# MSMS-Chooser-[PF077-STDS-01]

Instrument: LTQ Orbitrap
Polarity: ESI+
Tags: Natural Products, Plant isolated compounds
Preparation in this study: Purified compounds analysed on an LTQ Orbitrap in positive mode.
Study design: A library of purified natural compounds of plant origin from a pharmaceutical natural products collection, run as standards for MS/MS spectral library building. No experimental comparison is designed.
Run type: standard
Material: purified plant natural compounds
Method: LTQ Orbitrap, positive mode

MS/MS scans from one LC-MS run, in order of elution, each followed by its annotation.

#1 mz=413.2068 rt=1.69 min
{146.096, 14} = C10H12N+,{147.191, 5},{172.076, 7} = C11H10NO+,{174.091, 100} = C11H12NO+,{177.054, 6} = C10H9O3+,{205.133, 22} = C12H17N2O+,{208.096, 5} = C11H14NO3+,{353.186, 5} = C21H25N2O3+ loss of C2H4O2,{381.181, 46} = C22H25N2O4+ loss of CH4O,{413.207, 80} = C23H29N2O5+ (precursor)
Result: Composition C23H29N2O5+; not identified further.

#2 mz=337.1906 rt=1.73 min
{58.066, 3},{197.974, 3},{248.107, 3},{262.110, 24},{277.170, 2},{293.128, 100} = C18H17N2O2+ loss of C3H8,{337.191, 88} = C21H25N2O2+ (precursor)
Result: Composition C21H25N2O2+; not identified further.

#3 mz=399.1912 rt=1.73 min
{122.060, 100} = C7H8NO+,{172.076, 15} = C11H10NO+,{174.091, 11} = C11H12NO+,{182.060, 40} = C12H8NO+,{200.070, 21} = C12H10NO2+,{210.055, 18} = C13H8NO2+,{228.065, 31} = C13H10NO3+,{279.113, 12} = C17H15N2O2+,{381.143, 49},{399.194, 11} = C22H27N2O5+ (precursor)
Result: Likely formula C22H26N2O5 ([M+H]+, ion C22H27N2O5+).

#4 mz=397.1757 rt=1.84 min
{106.065, 17} = C7H8N+,{107.073, 17},{108.081, 42} = C7H10N+,{144.080, 5} = C10H10N+,{212.070, 5} = C13H10NO2+,{319.144, 5} = C20H19N2O2+ loss of C2H6O3,{351.170, 11} = C21H23N2O3+ loss of CH2O2,{367.165, 54} = C21H23N2O4+ loss of CH2O,{379.164, 100} = C22H23N2O4+ loss of H2O,{397.175, 55} = C22H25N2O5+ (precursor)
Result: Likely formula C22H24N2O5 ([M+H]+, ion C22H25N2O5+).

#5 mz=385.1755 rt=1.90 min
{106.065, 23} = C7H8N+,{107.073, 18},{108.081, 20} = C7H10N+,{230.081, 7} = C13H12NO3+,{252.101, 9} = C16H14NO2+,{270.112, 17} = C16H16NO3+,{279.148, 5} = C18H19N2O+,{289.133, 6} = C19H17N2O+ loss of C2H8O4,{335.138, 8} = C20H19N2O3+ loss of CH6O2,{367.164, 100} = C21H23N2O4+ loss of H2O
Result: Likely formula C21H24N2O5 ([M+H]+, ion C21H25N2O5+).

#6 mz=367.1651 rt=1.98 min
{106.065, 30} = C7H8N+,{107.073, 26},{108.081, 25} = C7H10N+,{230.081, 9} = C13H12NO3+,{252.101, 15} = C16H14NO2+,{270.112, 21} = C16H16NO3+ loss of C5H7NO,{279.149, 6} = C18H19N2O+ loss of C3H4O3,{289.133, 9} = C19H17N2O+ loss of C2H6O3,{335.139, 11} = C20H19N2O3+ loss of CH4O,{367.165, 100} = C21H23N2O4+ (precursor)
Result: Composition C21H23N2O4+; not identified further.

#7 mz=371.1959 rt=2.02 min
{106.065, 28} = C7H8N+,{107.073, 14},{108.081, 23} = C7H10N+,{232.113, 14},{266.117, 19} = C17H16NO2+,{293.128, 12} = C18H17N2O2+ loss of C3H10O2,{294.112, 17} = C18H16NO3+ loss of C3H11NO,{339.170, 100} = C20H23N2O3+ loss of CH4O,{353.149, 47},{353.187, 10} = C21H25N2O3+ loss of H2O
Result: Likely formula C21H26N2O4 ([M+H]+, ion C21H27N2O4+).
Chance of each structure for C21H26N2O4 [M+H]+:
  16% CC=C1CNC2CC1C(C(=O)OC)C13CC(OC)OC21Nc1ccccc13
  4% CC=C1CNC2CC1C(CO)(C(=O)OC)C13COCC21Nc1ccccc13
  80% none of these

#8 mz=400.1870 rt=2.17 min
{108.081, 15} = C7H10N+,{123.068, 8},{144.081, 16} = C10H10N+,{225.077, 8},{235.122, 100} = C16H15N2+,{294.136, 86},{356.086, 8},{370.147, 8},{370.189, 83},{382.147, 22}
Result: Composition C21H26N3O5+; not identified further. This ion alone may not settle the call.

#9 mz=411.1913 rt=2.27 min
{106.065, 8} = C7H8N+,{107.073, 14},{108.081, 25} = C7H10N+,{212.070, 4} = C13H10NO2+,{290.141, 4},{291.149, 4} = C19H19N2O+,{319.143, 6} = C20H19N2O2+ loss of C3H8O3,{351.169, 11} = C21H23N2O3+ loss of C2H4O2,{379.165, 100} = C22H23N2O4+ loss of CH4O,{411.191, 23} = C23H27N2O5+ (precursor)
Result: Likely formula C23H26N2O5 ([M+H]+, ion C23H27N2O5+).

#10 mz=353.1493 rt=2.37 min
{170.060, 32} = C11H8NO+,{202.086, 19} = C12H12NO2+,{220.112, 27} = C16H14N+,{230.079, 19} = C13H12NO3+,{247.123, 33} = C17H15N2+,{248.107, 12} = C17H14NO+,{280.133, 21} = C18H18NO2+ loss of C2H3NO2,{293.128, 25} = C18H17N2O2+ loss of C2H4O2,{307.144, 32} = C19H19N2O2+ loss of CH2O2,{353.149, 100} = C20H21N2O4+ (precursor)
Result: Likely formula C20H20N2O4 ([M+H]+, ion C20H21N2O4+).

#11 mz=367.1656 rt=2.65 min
{106.065, 28} = C7H8N+,{107.073, 22},{108.081, 25} = C7H10N+,{136.076, 9} = C8H10NO+,{230.081, 8} = C13H12NO3+,{252.101, 10} = C16H14NO2+,{270.112, 15} = C16H16NO3+ loss of C5H7NO,{335.138, 8} = C20H19N2O3+ loss of CH4O,{339.170, 14} = C20H23N2O3+ loss of CO,{367.165, 100} = C21H23N2O4+ (precursor)
Result: Composition C21H23N2O4+; not identified further. Likely class: Corynanthean-type alkaloids.

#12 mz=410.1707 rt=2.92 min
{106.065, 18} = C7H8N+,{107.073, 13},{108.081, 100} = C7H10N+,{151.087, 26} = C8H11N2O+,{202.086, 12} = C12H12NO2+,{290.129, 16} = C18H16N3O+,{360.134, 16} = C21H18N3O3+ loss of CH6O2,{367.164, 72} = C21H23N2O4+ loss of HNCO,{392.159, 21} = C22H22N3O4+ loss of H2O,{410.171, 25} = C22H24N3O5+ (precursor)
Result: Likely formula C22H23N3O5 ([M+H]+, ion C22H24N3O5+).

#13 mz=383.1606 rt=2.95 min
{106.065, 47} = C7H8N+,{107.073, 42},{108.081, 16} = C7H10N+,{150.055, 9} = C8H8NO2+,{236.070, 15} = C15H10NO2+,{268.097, 39} = C16H14NO3+,{293.128, 39} = C18H17N2O2+ loss of C3H6O3,{305.128, 10} = C19H17N2O2+ loss of C2H6O3,{333.123, 9} = C20H17N2O3+ loss of CH6O2,{365.150, 100} = C21H21N2O4+ loss of H2O
Result: Likely formula C21H22N2O5 ([M+H]+, ion C21H23N2O5+).

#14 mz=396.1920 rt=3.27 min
{145.076, 50} = C9H9N2+,{147.091, 61} = C9H11N2+,{262.124, 4},{280.133, 10} = C18H18NO2+,{318.158, 5} = C20H20N3O+ loss of C2H6O3,{328.144, 3},{340.154, 5} = C20H22NO4+ loss of C2H4N2,{346.155, 7} = C21H20N3O2+ loss of CH6O2,{378.181, 100} = C22H24N3O3+ loss of H2O,{396.191, 10} = C22H26N3O4+ (precursor)
Result: Likely formula C22H25N3O4 ([M+H]+, ion C22H26N3O4+).

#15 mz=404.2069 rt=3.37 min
{69.034, 12} = C4H5O+,{83.049, 6} = C5H7O+,{93.070, 9} = C7H9+,{105.070, 100} = C8H9+,{111.044, 5} = C6H7O2+,{121.064, 47} = C8H9O+,{129.054, 5} = C6H9O3+,{147.065, 5} = C6H11O4+,{267.122, 6} = C14H19O5+,{387.180, 18} = C22H27O6+ loss of NH3
Result: Likely formula C22H26O6 ([M+NH4]+, ion C22H30NO6+).
Chance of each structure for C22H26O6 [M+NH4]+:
  47% Cc1ccc(C2OC3COC(c4ccc(C)cc4)OC3C(C(O)CO)O2)cc1
  9% Cc1ccc(C2OCC(C(O)C(O)C3COC(c4ccc(C)cc4)O3)O2)cc1
  4% Cc1ccccc1C1OC2COC(c3ccccc3C)OC2C(C(O)CO)O1
  3% Cc1ccc(C2OCC(C3OC(c4ccc(C)cc4)OC3C(O)CO)O2)cc1
  37% none of these

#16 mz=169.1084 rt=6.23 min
{59.061, 26} = C2H7N2+,{70.066, 11} = C4H8N+ loss of C3H5N3O,{84.081, 14} = C5H10N+ loss of C2H3N3O,{85.076, 18} = C4H9N2+ loss of C3H4N2O,{110.071, 13} = C5H8N3+ loss of C2H5NO,{111.091, 100} = C6H11N2+ loss of CH2N2O,{124.991, 8},{126.102, 21} = C6H12N3+ loss of HNCO,{152.118, 15},{169.108, 10} = C7H13N4O+ (precursor)
Result: Composition C7H13N4O+; not identified further.

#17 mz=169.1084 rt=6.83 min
{59.061, 29} = C2H7N2+,{70.066, 16} = C4H8N+ loss of C3H5N3O,{84.081, 15} = C5H10N+ loss of C2H3N3O,{85.076, 29} = C4H9N2+ loss of C3H4N2O,{98.071, 8} = C4H8N3+ loss of C3H5NO,{110.071, 16} = C5H8N3+ loss of C2H5NO,{111.092, 100} = C6H11N2+ loss of CH2N2O,{126.102, 19} = C6H12N3+ loss of HNCO,{152.118, 13},{169.108, 19} = C7H13N4O+ (precursor)
Result: Composition C7H13N4O+; not identified further.

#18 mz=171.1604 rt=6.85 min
{59.061, 21} = C2H7N2+,{70.066, 13} = C4H8N+,{72.045, 14},{72.081, 15} = C4H10N+ loss of C4H9N3,{85.076, 16} = C4H9N2+ loss of C4H10N2,{89.071, 15},{110.071, 15},{111.092, 23} = C6H11N2+ loss of C2H8N2,{113.107, 100} = C6H13N2+ loss of C2H6N2,{154.134, 67} = C8H16N3+ loss of NH3
Result: Likely formula C8H18N4 ([M+H]+, ion C8H19N4+).

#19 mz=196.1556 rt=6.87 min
{85.076, 54} = C4H9N2+,{111.092, 45} = C6H11N2+ loss of C3H7N3,{112.087, 100} = C5H10N3+ loss of C4H8N2,{113.107, 44} = C6H13N2+ loss of C3H5N3,{114.103, 64} = C5H12N3+ loss of C4H6N2,{138.103, 92} = C7H12N3+ loss of C2H6N2,{153.113, 57} = C7H13N4+ loss of C2H5N,{155.129, 48} = C7H15N4+ loss of C2H3N,{179.129, 46} = C9H15N4+ loss of NH3,{196.156, 69} = C9H18N5+ (precursor)
Result: Composition C9H18N5+; not identified further.

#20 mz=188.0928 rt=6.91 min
{59.061, 10},{79.021, 14},{106.040, 10} = C5H4N3+ loss of C4H6N2,{110.071, 11} = C5H8N3+ loss of C4H2N2,{120.055, 21} = C6H6N3+ loss of C3H4N2,{146.071, 15} = C8H8N3+ loss of CH2N2,{147.066, 38} = C7H7N4+ loss of C2H3N,{148.074, 23},{161.082, 32} = C8H9N4+ loss of HCN,{188.092, 100} = C9H10N5+ (precursor)
Result: Composition C9H10N5+; not identified further.
